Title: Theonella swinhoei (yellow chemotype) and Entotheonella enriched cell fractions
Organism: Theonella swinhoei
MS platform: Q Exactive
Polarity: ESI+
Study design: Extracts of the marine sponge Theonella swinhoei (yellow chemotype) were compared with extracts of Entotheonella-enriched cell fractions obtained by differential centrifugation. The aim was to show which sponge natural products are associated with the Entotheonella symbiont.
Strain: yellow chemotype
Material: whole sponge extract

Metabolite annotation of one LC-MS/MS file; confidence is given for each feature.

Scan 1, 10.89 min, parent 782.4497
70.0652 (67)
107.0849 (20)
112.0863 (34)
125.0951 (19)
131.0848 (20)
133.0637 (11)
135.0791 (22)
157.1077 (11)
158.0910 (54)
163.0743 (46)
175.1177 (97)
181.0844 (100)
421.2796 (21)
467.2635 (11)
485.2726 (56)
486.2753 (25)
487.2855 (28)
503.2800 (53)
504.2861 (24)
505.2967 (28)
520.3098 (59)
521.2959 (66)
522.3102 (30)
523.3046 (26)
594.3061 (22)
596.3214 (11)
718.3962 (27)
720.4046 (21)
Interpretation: C38H64N5O12+; most likely C38H63N5O12 as [M+H]+. No structure assigned. Class: Carboxylic acids and derivatives.
Possible structures for C38H63N5O12 [M+H]+ (probability): C=C1CC(OC)(C(O)C(=O)NC2OCOC3C2OC(CC(CCCC=CC=CC(=O)NC(CCCNC(=N)N)C(=O)O)OC)C(C)(C)C3OC)OC(C)C1C (in silico): 10%; C=C1CC(OC)(C(O)C(=O)NC2OCOC3C2OC(CC(O)CCCCCC=CC=CC(=O)NC(CCCN=C(N)N)C(=O)O)C(C)(C)C3O)OC(C)C1C: 5%; something else: 85%

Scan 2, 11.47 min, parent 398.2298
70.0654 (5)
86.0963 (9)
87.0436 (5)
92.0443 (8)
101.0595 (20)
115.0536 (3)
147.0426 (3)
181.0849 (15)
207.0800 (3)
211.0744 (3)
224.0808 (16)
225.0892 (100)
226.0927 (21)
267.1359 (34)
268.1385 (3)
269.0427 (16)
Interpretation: Ion formula C24H32NO4+; adduct and structure open.

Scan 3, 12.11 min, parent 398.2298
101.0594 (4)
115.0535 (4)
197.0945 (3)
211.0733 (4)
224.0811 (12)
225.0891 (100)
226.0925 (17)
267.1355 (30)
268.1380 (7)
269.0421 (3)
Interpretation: Ion formula C24H32NO4+; adduct and structure open.

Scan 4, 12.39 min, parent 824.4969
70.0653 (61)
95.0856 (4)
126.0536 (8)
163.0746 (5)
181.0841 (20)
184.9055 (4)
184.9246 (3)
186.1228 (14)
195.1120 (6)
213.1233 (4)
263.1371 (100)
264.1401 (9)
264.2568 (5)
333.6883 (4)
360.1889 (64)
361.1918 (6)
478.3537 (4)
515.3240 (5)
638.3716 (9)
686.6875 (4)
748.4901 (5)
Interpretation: Not annotated.

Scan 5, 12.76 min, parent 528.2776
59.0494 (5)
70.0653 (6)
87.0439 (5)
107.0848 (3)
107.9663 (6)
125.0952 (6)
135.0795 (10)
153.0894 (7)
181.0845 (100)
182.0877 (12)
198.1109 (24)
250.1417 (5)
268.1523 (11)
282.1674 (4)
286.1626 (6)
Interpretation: Ion formula C26H42NO10+; adduct and structure open. Class: Pyranodioxins.

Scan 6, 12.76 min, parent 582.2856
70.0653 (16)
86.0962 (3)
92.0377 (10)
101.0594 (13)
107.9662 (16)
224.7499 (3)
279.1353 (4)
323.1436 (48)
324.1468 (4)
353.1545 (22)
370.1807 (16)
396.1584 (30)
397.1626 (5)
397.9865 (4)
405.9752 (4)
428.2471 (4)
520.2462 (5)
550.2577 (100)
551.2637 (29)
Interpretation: C27H45NNaO11+; most likely C27H45NO11 as [M+Na]+. No structure assigned. Class: Pyranodioxins.

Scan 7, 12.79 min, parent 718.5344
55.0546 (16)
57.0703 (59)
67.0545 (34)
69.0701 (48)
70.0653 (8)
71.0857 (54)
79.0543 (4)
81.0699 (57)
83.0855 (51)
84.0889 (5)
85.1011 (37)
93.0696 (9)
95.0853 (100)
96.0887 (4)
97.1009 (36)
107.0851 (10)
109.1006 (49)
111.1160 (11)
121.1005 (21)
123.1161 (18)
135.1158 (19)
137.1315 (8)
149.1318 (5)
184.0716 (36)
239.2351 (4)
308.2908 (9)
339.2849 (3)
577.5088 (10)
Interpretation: Ion formula C39H77NO8P+; adduct and structure open. Class: Glycerophospholipids.

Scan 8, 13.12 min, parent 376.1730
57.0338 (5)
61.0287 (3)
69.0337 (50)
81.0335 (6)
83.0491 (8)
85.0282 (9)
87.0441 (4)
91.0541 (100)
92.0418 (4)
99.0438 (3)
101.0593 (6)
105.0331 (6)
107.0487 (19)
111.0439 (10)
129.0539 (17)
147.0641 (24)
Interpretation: C20H26NO6+; most likely C20H22O6 as [M+NH4]+. No structure assigned.
Possible structures for C20H22O6 [M+NH4]+ (probability): OCC(O)C1OC(c2ccccc2)OC2COC(c3ccccc3)OC21: 15%; OCC1OC(c2ccccc2)OC2C(CO)OC(c3ccccc3)OC12: 9%; OCC1OC(c2ccccc2)OCC(O)C2OC(c3ccccc3)OC12: 6%; OC1COC(c2ccccc2)OCC2OC(c3ccccc3)OC2C1O: 5%; OC1COC(c2ccccc2)OC(C2COC(c3ccccc3)O2)C1O: 5%; something else: 60%

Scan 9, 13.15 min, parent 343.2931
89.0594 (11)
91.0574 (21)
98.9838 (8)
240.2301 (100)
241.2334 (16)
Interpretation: Ion formula C19H39N2O3+; adduct and structure open. Class: Carboxylic acids and derivatives.

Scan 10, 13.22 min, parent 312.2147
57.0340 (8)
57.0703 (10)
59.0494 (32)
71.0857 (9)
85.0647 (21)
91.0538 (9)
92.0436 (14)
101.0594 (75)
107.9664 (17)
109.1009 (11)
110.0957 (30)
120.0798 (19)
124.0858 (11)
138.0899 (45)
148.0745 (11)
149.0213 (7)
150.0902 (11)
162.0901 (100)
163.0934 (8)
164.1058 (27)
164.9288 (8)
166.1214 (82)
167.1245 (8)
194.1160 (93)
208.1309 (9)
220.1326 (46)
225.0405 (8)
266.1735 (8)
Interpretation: Ion formula C17H30NO4+; adduct and structure open.

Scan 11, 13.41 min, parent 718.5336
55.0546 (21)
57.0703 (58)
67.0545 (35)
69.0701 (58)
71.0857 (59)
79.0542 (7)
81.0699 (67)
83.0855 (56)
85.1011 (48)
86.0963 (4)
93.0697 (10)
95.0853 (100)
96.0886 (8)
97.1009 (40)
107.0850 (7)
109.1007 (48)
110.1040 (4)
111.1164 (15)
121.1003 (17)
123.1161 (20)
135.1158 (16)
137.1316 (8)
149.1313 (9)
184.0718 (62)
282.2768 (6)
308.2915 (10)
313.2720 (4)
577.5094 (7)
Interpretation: Ion formula C39H77NO8P+; adduct and structure open. Class: Glycerophospholipids.

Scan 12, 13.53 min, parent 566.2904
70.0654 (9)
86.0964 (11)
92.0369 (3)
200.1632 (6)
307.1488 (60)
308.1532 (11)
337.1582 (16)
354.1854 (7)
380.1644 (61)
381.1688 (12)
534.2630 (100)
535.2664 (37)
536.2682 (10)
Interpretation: C27H45NNaO10+; most likely C27H45NO10 as [M+Na]+. No structure assigned. Class: Pyranodioxins.
Possible structures for C27H45NO10 [M+Na]+ (probability): C=C1CC(OC)(C(O)C(=O)NC2OCOC3C2OC(CC(O)CCCC=O)C(C)(C)C3OC)OC(C)C1C: 42%; C=C1CC(OC)(C(O)C(=O)NC2OCOC3C2OC(CC2CCCC(O)O2)C(C)(C)C3OC)OC(C)C1C: 21%; C=C1CC(OC)(C(O)C(=O)NC2OCOC3CC(C)(C)C(CC(O)CCCC(=O)OC)OC32)OC(C)C1C: 7%; something else: 30%

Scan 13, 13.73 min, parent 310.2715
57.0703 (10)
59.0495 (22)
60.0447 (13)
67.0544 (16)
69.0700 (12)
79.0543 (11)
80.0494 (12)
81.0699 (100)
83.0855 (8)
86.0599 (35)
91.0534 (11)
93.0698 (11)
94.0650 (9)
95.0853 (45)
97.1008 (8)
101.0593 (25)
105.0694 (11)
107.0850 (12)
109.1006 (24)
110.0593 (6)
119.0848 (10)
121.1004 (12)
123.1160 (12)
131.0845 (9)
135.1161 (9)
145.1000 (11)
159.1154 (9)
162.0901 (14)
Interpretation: Ion formula C19H36NO2+; adduct and structure open.

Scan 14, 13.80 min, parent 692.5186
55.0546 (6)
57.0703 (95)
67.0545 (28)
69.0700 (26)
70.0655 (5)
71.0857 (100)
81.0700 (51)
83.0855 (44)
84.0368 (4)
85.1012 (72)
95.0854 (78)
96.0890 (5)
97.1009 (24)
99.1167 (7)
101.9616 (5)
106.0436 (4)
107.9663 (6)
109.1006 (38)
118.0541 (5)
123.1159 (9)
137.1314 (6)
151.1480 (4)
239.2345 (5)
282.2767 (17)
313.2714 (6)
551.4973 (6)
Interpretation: C37H75NO8P+; most likely C37H74NO8P as [M+H]+. No structure assigned. Class: Glycerophospholipids.

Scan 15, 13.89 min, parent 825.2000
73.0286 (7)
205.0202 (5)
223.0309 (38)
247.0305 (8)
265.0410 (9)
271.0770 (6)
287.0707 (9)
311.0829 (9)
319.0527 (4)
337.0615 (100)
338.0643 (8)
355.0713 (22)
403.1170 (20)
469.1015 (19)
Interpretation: No confident match or formula.

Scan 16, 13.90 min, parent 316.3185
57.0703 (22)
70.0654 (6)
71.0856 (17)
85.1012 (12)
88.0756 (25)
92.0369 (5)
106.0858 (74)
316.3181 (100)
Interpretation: Ion formula C19H42NO2+; adduct and structure open.

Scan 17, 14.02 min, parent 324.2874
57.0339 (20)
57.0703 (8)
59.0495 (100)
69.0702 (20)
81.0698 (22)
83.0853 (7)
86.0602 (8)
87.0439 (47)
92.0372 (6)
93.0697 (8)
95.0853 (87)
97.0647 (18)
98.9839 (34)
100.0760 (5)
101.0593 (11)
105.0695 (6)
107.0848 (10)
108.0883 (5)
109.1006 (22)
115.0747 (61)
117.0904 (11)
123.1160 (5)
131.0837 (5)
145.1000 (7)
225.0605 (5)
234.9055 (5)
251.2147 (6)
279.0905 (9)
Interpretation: Ion formula C20H38NO2+; adduct and structure open.

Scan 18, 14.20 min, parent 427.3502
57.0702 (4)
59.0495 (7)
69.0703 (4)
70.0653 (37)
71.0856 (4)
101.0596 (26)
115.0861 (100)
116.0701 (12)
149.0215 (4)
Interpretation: C24H47N2O4+; most likely C24H46N2O4 as [M+H]+. No structure assigned. Class: Carboxylic acids and derivatives.

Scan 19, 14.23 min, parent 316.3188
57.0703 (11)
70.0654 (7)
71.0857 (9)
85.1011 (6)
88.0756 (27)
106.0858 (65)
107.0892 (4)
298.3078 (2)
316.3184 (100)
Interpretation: Ion formula C19H42NO2+; adduct and structure open.

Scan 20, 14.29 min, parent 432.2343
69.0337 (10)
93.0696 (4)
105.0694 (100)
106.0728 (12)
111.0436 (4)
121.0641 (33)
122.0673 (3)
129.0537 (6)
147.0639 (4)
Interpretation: C24H34NO6+; most likely C24H30O6 as [M+NH4]+. No structure assigned.
